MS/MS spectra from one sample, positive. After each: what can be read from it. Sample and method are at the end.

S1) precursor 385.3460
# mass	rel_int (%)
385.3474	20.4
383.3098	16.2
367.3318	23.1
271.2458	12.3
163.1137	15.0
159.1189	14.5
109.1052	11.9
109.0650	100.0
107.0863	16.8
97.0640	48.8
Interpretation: The ion is C27H45O+. (p = 1.00). Observed at 6.0 min.
Peak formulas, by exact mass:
m/z 385.3474 C27H45O+ precursor
m/z 109.0650 C7H9O+
m/z 107.0863 C8H11+
m/z 97.0640 C6H9O+

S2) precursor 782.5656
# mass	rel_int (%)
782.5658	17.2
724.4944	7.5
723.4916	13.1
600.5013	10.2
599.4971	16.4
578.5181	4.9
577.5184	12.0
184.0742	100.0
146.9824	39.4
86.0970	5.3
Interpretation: The ion is C42H82NNaO8P+. Likely class: Glycerophospholipids. (p = 0.97). Observed at 6.2 min.
Peak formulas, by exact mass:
m/z 782.5658 C42H82NNaO8P+ precursor
m/z 724.4944 C38H72NNaO8P+ (loss of C4H10)
m/z 723.4916 C39H73NaO8P+ (loss of C3H9N)
m/z 578.5181 C36H68NO4+
m/z 146.9824 C2H5NaO4P+
m/z 86.0970 C5H12N+

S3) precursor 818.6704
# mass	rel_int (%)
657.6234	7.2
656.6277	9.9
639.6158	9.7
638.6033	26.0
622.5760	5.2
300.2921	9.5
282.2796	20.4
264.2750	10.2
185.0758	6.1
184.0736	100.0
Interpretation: No confident match or formula. Observed at 6.5 min.

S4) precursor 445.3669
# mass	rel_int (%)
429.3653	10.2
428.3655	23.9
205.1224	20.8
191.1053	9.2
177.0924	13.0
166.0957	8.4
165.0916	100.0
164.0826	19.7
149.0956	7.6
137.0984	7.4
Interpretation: The ion is C29H49O3+. Likely class: Prenol lipids. (p = 1.00). Observed at 6.6 min.
Peak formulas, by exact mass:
m/z 205.1224 C13H17O2+
m/z 177.0924 C11H13O2+
m/z 165.0916 C10H13O2+
m/z 149.0956 C10H13O+

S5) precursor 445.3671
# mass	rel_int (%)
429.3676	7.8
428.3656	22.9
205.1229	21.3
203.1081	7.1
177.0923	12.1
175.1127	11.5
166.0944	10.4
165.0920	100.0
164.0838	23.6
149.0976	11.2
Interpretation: The ion is C29H49O3+. Likely class: Prenol lipids. (p = 1.00). Observed at 6.6 min.
Peak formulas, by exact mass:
m/z 205.1229 C13H17O2+
m/z 203.1081 C13H15O2+
m/z 177.0923 C11H13O2+
m/z 175.1127 C12H15O+
m/z 165.0920 C10H13O2+
m/z 149.0976 C10H13O+

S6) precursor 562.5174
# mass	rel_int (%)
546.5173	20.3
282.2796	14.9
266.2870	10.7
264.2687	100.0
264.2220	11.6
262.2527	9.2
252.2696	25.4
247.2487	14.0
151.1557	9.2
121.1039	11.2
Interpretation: Level 3: Cer 18:1;O2/18:2 | C36H67NO3 | [M+H]+. Observed at 6.8 min.
Peak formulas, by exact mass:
m/z 282.2796 C18H36NO+
m/z 264.2687 C18H34N+
m/z 262.2527 C18H32N+
m/z 252.2696 C17H34N+

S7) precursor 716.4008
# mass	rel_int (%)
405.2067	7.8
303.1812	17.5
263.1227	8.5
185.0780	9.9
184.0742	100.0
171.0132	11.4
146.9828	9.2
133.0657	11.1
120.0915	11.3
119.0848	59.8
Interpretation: Not annotated. Observed at 6.8 min.

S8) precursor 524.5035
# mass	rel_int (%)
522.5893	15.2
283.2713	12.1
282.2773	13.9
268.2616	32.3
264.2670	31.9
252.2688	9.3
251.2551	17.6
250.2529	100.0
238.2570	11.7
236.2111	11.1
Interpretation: Fragments are those of a ceramide. Mass fits Cer 33:1;O2, C33H65NO3, as [M+H]+. Sum composition; the individual chains are not resolved. Observed at 6.9 min.
Peak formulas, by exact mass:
m/z 264.2670 C18H34N+
m/z 252.2688 C17H34N+
m/z 250.2529 C17H32N+

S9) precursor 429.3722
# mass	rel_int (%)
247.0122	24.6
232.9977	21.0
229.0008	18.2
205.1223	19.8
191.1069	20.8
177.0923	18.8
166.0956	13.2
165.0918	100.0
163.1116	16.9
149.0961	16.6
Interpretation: The ion is C29H49O2+. (p = 0.99). Observed at 6.9 min.
Peak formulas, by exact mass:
m/z 205.1223 C13H17O2+
m/z 191.1069 C12H15O2+
m/z 177.0923 C11H13O2+
m/z 165.0918 C10H13O2+
m/z 163.1116 C11H15O+
m/z 149.0961 C10H13O+

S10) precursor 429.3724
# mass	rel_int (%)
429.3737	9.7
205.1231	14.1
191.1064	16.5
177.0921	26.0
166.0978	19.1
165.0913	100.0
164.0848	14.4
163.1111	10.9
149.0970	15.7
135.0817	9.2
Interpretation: The ion is C29H49O2+. (p = 0.91). Observed at 7.1 min.
Peak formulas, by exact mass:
m/z 429.3737 C29H49O2+ precursor
m/z 205.1231 C13H17O2+
m/z 191.1064 C12H15O2+
m/z 177.0921 C11H13O2+
m/z 165.0913 C10H13O2+
m/z 163.1111 C11H15O+
m/z 149.0970 C10H13O+
m/z 135.0817 C9H11O+
Chance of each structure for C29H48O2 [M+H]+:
C=C(C)CCCC(C)CCCC(C)CCCC1(C)CCc2c(C)c(O)c(C)c(C)c2O1, p=30%
Cc1c(C)c2c(c(C)c1O)CCC(C)(CCCC(C)CCCC(C)CCC1CC1C)O2, p=8%
not listed, p=62%

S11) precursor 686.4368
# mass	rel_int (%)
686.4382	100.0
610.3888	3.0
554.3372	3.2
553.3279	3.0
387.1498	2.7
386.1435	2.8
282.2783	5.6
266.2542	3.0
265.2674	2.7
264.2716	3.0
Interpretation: Unassigned. Observed at 7.4 min.

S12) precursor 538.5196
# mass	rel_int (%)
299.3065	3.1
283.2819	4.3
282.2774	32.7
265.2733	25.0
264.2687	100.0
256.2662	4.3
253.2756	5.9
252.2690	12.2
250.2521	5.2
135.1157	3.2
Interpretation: Fragments are those of a ceramide. Mass fits Cer 18:1;O2/16:0, C34H67NO3, as [M+H]+. Observed at 7.4 min.
Peak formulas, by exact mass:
m/z 282.2774 C18H36NO+
m/z 264.2687 C18H34N+
m/z 252.2690 C17H34N+
m/z 250.2521 C17H32N+

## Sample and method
Species: Mus musculus
Mass spectrometer: impact
Genotype: ApoE knockout
Material: feces
Title: ApoE-Knockout Mice Hypoxia Antibiotics
